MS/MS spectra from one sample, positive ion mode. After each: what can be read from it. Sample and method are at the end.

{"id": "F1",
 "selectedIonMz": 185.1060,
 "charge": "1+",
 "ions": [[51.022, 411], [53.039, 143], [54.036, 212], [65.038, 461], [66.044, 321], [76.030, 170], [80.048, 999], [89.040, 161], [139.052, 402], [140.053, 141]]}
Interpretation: C12H13N2+; most likely C12H12N2 as [M+H]+. No structure assigned. It comes off at 113 s.
Annotated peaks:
  51.022: C4H3+
  53.039: C4H5+
  65.038: C5H5+
  80.048: C5H6N+
  139.052: C11H7+

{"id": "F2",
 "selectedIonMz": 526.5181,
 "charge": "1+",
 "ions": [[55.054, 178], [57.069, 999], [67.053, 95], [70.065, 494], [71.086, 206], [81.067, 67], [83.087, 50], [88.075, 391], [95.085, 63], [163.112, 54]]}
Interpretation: Ion formula C33H68NO3+; adduct and structure open. It comes off at 189 s.
Annotated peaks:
  55.054: C4H7+
  57.069: C4H9+
  67.053: C5H7+
  71.086: C5H11+
  95.085: C7H11+
  163.112: C11H15O+

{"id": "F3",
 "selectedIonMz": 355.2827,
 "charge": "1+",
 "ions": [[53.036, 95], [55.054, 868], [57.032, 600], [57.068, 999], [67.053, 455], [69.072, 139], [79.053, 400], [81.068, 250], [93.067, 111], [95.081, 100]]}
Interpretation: Ion formula C21H39O4+; adduct and structure open. It comes off at 152 s.
Annotated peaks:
  55.054: C4H7+
  57.032: C3H5O+
  57.068: C4H9+
  67.053: C5H7+
  79.053: C6H7+

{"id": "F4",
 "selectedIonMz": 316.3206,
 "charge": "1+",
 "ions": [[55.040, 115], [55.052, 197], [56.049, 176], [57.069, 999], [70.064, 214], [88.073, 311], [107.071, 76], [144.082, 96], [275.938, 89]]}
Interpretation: Ion formula C19H42NO2+; adduct and structure open. It comes off at 138 s.
Annotated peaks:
  57.069: C4H9+

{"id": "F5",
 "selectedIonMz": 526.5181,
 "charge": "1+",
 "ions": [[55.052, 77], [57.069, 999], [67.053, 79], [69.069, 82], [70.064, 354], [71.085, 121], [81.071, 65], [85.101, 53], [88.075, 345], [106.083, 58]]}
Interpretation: Ion formula C33H68NO3+; adduct and structure open. It comes off at 195 s.
Annotated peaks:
  57.069: C4H9+
  67.053: C5H7+
  69.069: C5H9+
  71.085: C5H11+
  81.071: C6H9+
  85.101: C6H13+

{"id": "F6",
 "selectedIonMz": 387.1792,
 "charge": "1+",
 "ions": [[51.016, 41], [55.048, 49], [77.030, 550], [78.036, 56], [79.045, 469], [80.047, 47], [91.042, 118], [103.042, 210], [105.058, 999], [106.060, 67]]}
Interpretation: Not annotated. It comes off at 123 s.

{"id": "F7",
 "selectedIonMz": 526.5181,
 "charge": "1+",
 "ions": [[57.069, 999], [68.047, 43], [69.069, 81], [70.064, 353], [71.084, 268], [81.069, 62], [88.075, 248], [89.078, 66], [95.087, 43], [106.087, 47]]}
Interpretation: Ion formula C33H68NO3+; adduct and structure open. It comes off at 184 s.
Annotated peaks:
  57.069: C4H9+
  69.069: C5H9+
  71.084: C5H11+
  81.069: C6H9+
  95.087: C7H11+

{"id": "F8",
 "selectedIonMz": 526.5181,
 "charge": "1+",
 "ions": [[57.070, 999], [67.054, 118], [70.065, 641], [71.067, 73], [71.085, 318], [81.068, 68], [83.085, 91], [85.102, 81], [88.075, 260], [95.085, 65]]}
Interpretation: Ion formula C33H68NO3+; adduct and structure open. It comes off at 197 s.
Annotated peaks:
  57.070: C4H9+
  67.054: C5H7+
  71.085: C5H11+
  83.085: C6H11+
  85.102: C6H13+
  95.085: C7H11+

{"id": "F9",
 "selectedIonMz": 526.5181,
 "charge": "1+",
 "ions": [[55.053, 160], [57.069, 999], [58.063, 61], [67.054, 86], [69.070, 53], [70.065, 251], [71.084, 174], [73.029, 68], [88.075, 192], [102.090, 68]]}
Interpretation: Ion formula C33H68NO3+; adduct and structure open. It comes off at 187 s.
Annotated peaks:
  55.053: C4H7+
  57.069: C4H9+
  67.054: C5H7+
  69.070: C5H9+
  71.084: C5H11+
  73.029: C3H5O2+

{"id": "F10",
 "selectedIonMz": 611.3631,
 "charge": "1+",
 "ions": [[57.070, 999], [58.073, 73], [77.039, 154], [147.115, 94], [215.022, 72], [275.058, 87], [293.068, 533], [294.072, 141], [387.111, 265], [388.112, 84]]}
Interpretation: C40H52O3P+; most likely C40H51O3P as [M+H]+. No structure assigned. It comes off at 199 s.
Structure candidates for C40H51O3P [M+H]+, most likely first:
  0.07 CC(C)(C)c1ccc(OP(=O)(Oc2ccc(C(C)(C)C)cc2C(C)(C)C)c2ccc(-c3ccccc3)cc2)c(C(C)(C)C)c1
  0.05 CC(C)(C)c1ccc(OP(Oc2ccccc2-c2ccccc2)Oc2ccc(C(C)(C)C)cc2C(C)(C)C)c(C(C)(C)C)c1 (in silico)
  0.03 CC(C)(C)c1ccc(OP(Oc2ccc(-c3ccccc3)cc2)Oc2ccc(C(C)(C)C)cc2C(C)(C)C)c(C(C)(C)C)c1 (in silico)
  0.85 something else
Annotated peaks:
  57.070: C4H9+
  77.039: C6H5+
  147.115: C11H15+
  387.111: C24H20O3P+

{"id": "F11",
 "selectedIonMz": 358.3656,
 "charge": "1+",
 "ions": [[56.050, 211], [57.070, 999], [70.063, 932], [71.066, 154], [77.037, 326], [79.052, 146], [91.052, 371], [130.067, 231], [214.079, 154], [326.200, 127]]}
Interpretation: Ion formula C22H48NO2+; adduct and structure open. It comes off at 177 s.
Annotated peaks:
  57.070: C4H9+
  79.052: C6H7+

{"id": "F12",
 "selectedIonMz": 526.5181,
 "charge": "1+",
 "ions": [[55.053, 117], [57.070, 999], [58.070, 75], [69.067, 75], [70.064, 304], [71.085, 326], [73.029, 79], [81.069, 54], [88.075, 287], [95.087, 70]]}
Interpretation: Ion formula C33H68NO3+; adduct and structure open. It comes off at 195 s.
Annotated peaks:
  55.053: C4H7+
  57.070: C4H9+
  71.085: C5H11+
  73.029: C3H5O2+
  81.069: C6H9+

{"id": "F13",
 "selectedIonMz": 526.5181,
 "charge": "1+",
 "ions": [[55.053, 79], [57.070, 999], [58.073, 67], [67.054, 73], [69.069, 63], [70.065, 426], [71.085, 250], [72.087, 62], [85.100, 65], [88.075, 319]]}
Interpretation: Ion formula C33H68NO3+; adduct and structure open. It comes off at 198 s.
Annotated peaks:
  55.053: C4H7+
  57.070: C4H9+
  67.054: C5H7+
  69.069: C5H9+
  71.085: C5H11+
  85.100: C6H13+

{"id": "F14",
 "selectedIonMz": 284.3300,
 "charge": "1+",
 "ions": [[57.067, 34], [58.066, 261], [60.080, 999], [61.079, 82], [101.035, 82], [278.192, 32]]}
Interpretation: Ion formula C19H42N+; adduct and structure open. It comes off at 177 s.
Annotated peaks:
  58.066: C3H8N+
  60.080: C3H10N+

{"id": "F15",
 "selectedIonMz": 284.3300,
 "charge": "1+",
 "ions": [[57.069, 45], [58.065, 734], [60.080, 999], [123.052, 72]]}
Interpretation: Ion formula C19H42N+; adduct and structure open. Class: Organonitrogen compounds. It comes off at 175 s.
Annotated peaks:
  57.069: C4H9+
  58.065: C3H8N+
  60.080: C3H10N+

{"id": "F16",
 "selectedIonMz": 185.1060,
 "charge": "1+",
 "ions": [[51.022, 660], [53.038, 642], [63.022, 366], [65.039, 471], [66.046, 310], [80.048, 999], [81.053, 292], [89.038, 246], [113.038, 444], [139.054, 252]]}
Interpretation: C12H13N2+; most likely C12H12N2 as [M+H]+. No structure assigned. It comes off at 113 s.
Annotated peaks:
  51.022: C4H3+
  53.038: C4H5+
  63.022: C5H3+
  65.039: C5H5+
  80.048: C5H6N+
  89.038: C7H5+
  113.038: C9H5+
  139.054: C11H7+

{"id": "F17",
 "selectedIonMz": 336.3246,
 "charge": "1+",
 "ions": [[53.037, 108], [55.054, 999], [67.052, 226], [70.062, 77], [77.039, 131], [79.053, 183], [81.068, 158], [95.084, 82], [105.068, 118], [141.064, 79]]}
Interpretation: Ion formula C22H42NO+; adduct and structure open. It comes off at 175 s.
Annotated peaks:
  53.037: C4H5+
  55.054: C4H7+
  77.039: C6H5+
  79.053: C6H7+
  95.084: C7H11+
  105.068: C8H9+

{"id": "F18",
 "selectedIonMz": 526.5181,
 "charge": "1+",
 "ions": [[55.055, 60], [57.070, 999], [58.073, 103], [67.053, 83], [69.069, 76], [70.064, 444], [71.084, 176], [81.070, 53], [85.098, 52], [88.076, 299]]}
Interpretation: Ion formula C33H68NO3+; adduct and structure open. It comes off at 192 s.
Annotated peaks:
  55.055: C4H7+
  57.070: C4H9+
  67.053: C5H7+
  69.069: C5H9+
  71.084: C5H11+
  81.070: C6H9+

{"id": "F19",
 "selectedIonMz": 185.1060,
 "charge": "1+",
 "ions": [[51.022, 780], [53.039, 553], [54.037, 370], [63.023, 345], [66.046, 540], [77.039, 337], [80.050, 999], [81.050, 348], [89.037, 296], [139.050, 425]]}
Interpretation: C12H13N2+; most likely C12H12N2 as [M+H]+. No structure assigned. It comes off at 112 s.
Annotated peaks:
  51.022: C4H3+
  53.039: C4H5+
  63.023: C5H3+
  77.039: C6H5+
  80.050: C5H6N+
  89.037: C7H5+

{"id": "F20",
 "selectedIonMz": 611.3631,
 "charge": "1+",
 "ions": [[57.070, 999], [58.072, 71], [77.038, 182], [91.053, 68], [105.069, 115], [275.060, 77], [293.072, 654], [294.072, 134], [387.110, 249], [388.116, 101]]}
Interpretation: C40H52O3P+; most likely C40H51O3P as [M+H]+. No structure assigned. It comes off at 199 s.
Structure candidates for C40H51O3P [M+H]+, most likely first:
  0.07 CC(C)(C)c1ccc(OP(=O)(Oc2ccc(C(C)(C)C)cc2C(C)(C)C)c2ccc(-c3ccccc3)cc2)c(C(C)(C)C)c1
  0.05 CC(C)(C)c1ccc(OP(Oc2ccccc2-c2ccccc2)Oc2ccc(C(C)(C)C)cc2C(C)(C)C)c(C(C)(C)C)c1 (in silico)
  0.03 CC(C)(C)c1ccc(OP(Oc2ccc(-c3ccccc3)cc2)Oc2ccc(C(C)(C)C)cc2C(C)(C)C)c(C(C)(C)C)c1 (in silico)
  0.85 something else
Annotated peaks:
  57.070: C4H9+
  77.038: C6H5+
  91.053: C7H7+
  105.069: C8H9+
  387.110: C24H20O3P+

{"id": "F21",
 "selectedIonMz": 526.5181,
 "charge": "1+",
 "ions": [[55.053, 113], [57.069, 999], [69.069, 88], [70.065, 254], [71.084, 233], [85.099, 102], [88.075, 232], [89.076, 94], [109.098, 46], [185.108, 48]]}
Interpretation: Ion formula C33H68NO3+; adduct and structure open. It comes off at 182 s.
Annotated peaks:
  55.053: C4H7+
  57.069: C4H9+
  69.069: C5H9+
  71.084: C5H11+
  85.099: C6H13+

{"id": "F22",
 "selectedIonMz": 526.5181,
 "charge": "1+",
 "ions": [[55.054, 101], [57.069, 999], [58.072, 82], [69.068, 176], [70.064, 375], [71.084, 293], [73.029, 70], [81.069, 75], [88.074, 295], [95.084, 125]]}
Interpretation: Ion formula C33H68NO3+; adduct and structure open. It comes off at 193 s.
Annotated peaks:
  55.054: C4H7+
  57.069: C4H9+
  69.068: C5H9+
  71.084: C5H11+
  73.029: C3H5O2+
  81.069: C6H9+
  95.084: C7H11+

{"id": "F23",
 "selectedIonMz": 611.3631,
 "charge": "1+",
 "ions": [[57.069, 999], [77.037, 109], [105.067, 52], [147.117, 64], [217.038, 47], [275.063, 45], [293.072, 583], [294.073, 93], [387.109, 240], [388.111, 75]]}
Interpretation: C40H52O3P+; most likely C40H51O3P as [M+H]+. No structure assigned. It comes off at 199 s.
Structure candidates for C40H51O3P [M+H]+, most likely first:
  0.07 CC(C)(C)c1ccc(OP(=O)(Oc2ccc(C(C)(C)C)cc2C(C)(C)C)c2ccc(-c3ccccc3)cc2)c(C(C)(C)C)c1
  0.05 CC(C)(C)c1ccc(OP(Oc2ccccc2-c2ccccc2)Oc2ccc(C(C)(C)C)cc2C(C)(C)C)c(C(C)(C)C)c1 (in silico)
  0.03 CC(C)(C)c1ccc(OP(Oc2ccc(-c3ccccc3)cc2)Oc2ccc(C(C)(C)C)cc2C(C)(C)C)c(C(C)(C)C)c1 (in silico)
  0.85 something else
Annotated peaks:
  57.069: C4H9+
  77.037: C6H5+
  147.117: C11H15+

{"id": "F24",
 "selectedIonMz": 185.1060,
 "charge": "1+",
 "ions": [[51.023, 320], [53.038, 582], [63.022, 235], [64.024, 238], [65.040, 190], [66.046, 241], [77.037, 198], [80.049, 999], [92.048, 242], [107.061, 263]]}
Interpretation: C12H13N2+; most likely C12H12N2 as [M+H]+. No structure assigned. It comes off at 113 s.
Annotated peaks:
  51.023: C4H3+
  53.038: C4H5+
  63.022: C5H3+
  77.037: C6H5+
  80.049: C5H6N+
  92.048: C6H6N+
  107.061: C6H7N2+

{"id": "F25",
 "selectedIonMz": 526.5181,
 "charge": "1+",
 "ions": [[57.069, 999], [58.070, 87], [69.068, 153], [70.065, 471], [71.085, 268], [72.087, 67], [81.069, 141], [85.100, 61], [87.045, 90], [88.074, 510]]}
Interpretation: Ion formula C33H68NO3+; adduct and structure open. It comes off at 183 s.
Annotated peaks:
  57.069: C4H9+
  69.068: C5H9+
  71.085: C5H11+
  81.069: C6H9+
  85.100: C6H13+
  87.045: C4H7O2+

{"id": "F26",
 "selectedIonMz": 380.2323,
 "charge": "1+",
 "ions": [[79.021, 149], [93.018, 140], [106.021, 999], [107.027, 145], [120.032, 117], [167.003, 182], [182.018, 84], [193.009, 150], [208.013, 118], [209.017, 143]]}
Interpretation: Not annotated. It comes off at 133 s.

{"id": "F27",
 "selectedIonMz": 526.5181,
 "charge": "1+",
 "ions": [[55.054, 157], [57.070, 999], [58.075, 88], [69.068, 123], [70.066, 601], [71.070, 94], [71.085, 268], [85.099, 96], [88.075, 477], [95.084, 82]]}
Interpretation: Ion formula C33H68NO3+; adduct and structure open. It comes off at 196 s.
Annotated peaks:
  55.054: C4H7+
  57.070: C4H9+
  69.068: C5H9+
  71.085: C5H11+
  95.084: C7H11+

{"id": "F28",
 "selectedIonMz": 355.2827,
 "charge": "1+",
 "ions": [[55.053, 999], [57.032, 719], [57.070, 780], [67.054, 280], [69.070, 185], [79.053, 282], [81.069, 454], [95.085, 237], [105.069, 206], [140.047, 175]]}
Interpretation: Ion formula C21H39O4+; adduct and structure open. It comes off at 152 s.
Annotated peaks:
  55.053: C4H7+
  57.032: C3H5O+
  57.070: C4H9+
  67.054: C5H7+
  69.070: C5H9+
  79.053: C6H7+
  81.069: C6H9+
  95.085: C7H11+
  105.069: C8H9+

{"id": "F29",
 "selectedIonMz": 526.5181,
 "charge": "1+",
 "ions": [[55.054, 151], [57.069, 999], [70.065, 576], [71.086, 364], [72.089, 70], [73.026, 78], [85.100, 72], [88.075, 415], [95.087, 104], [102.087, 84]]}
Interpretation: Ion formula C33H68NO3+; adduct and structure open. It comes off at 191 s.
Annotated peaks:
  55.054: C4H7+
  57.069: C4H9+
  71.086: C5H11+
  85.100: C6H13+
  95.087: C7H11+

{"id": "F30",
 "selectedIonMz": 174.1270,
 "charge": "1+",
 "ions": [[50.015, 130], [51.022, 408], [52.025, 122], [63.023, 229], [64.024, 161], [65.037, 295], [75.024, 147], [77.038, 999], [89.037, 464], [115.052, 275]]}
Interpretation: Ion formula C12H16N+; adduct and structure open. It comes off at 173 s.
Annotated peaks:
  51.022: C4H3+
  63.023: C5H3+
  65.037: C5H5+
  77.038: C6H5+
  89.037: C7H5+

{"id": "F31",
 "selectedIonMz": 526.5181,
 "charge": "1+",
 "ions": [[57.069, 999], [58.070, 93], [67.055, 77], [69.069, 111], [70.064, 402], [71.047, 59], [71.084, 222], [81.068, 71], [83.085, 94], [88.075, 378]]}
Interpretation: Ion formula C33H68NO3+; adduct and structure open. It comes off at 185 s.
Annotated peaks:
  57.069: C4H9+
  67.055: C5H7+
  69.069: C5H9+
  71.084: C5H11+
  83.085: C6H11+

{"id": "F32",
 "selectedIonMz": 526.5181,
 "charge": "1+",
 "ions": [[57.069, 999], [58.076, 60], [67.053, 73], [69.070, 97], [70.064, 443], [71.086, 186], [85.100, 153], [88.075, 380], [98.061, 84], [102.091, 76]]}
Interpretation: Ion formula C33H68NO3+; adduct and structure open. It comes off at 194 s.
Annotated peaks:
  57.069: C4H9+
  67.053: C5H7+
  69.070: C5H9+
  71.086: C5H11+
  85.100: C6H13+

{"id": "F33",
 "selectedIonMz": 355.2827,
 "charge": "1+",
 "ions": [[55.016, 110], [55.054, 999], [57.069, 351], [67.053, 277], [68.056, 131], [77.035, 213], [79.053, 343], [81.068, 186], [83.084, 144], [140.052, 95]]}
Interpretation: Ion formula C21H39O4+; adduct and structure open. It comes off at 150 s.
Annotated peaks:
  55.054: C4H7+
  57.069: C4H9+
  67.053: C5H7+
  79.053: C6H7+
  81.068: C6H9+
  83.084: C6H11+

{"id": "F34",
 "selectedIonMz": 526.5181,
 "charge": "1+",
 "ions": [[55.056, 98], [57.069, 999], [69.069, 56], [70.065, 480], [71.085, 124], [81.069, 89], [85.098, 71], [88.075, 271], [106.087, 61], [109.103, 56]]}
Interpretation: Ion formula C33H68NO3+; adduct and structure open. It comes off at 193 s.
Annotated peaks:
  57.069: C4H9+
  69.069: C5H9+
  71.085: C5H11+
  81.069: C6H9+

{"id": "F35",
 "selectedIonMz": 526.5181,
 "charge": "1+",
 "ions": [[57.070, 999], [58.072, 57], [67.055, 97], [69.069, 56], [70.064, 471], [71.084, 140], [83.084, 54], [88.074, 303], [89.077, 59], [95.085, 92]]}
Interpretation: Ion formula C33H68NO3+; adduct and structure open. It comes off at 190 s.
Annotated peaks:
  57.070: C4H9+
  67.055: C5H7+
  69.069: C5H9+
  71.084: C5H11+
  83.084: C6H11+
  95.085: C7H11+

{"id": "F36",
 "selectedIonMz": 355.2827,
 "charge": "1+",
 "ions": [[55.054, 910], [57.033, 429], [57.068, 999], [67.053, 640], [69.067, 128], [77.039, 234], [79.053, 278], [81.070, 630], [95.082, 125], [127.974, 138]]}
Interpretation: Ion formula C21H39O4+; adduct and structure open. It comes off at 151 s.
Annotated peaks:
  55.054: C4H7+
  57.033: C3H5O+
  57.068: C4H9+
  67.053: C5H7+
  77.039: C6H5+
  79.053: C6H7+
  81.070: C6H9+

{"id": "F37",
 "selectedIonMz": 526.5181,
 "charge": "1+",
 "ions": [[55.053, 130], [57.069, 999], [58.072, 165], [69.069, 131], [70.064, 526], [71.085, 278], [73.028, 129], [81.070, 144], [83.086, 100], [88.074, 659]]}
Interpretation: Ion formula C33H68NO3+; adduct and structure open. It comes off at 195 s.
Annotated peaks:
  55.053: C4H7+
  57.069: C4H9+
  69.069: C5H9+
  71.085: C5H11+
  73.028: C3H5O2+
  81.070: C6H9+
  83.086: C6H11+

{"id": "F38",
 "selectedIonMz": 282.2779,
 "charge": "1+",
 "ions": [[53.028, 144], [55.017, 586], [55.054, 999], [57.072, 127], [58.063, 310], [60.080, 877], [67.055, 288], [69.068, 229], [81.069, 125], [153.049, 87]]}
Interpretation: Ion formula C18H36NO+; adduct and structure open. It comes off at 183 s.
Annotated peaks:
  55.017: C3H3O+
  55.054: C4H7+
  58.063: C3H8N+
  60.080: C3H10N+
  67.055: C5H7+
  81.069: C6H9+

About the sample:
Organism: Antarctic bacteria
MS platform: Agilent QTOF
Medium: CGA
Treatment: lipopolysaccharide (LPS)
Title: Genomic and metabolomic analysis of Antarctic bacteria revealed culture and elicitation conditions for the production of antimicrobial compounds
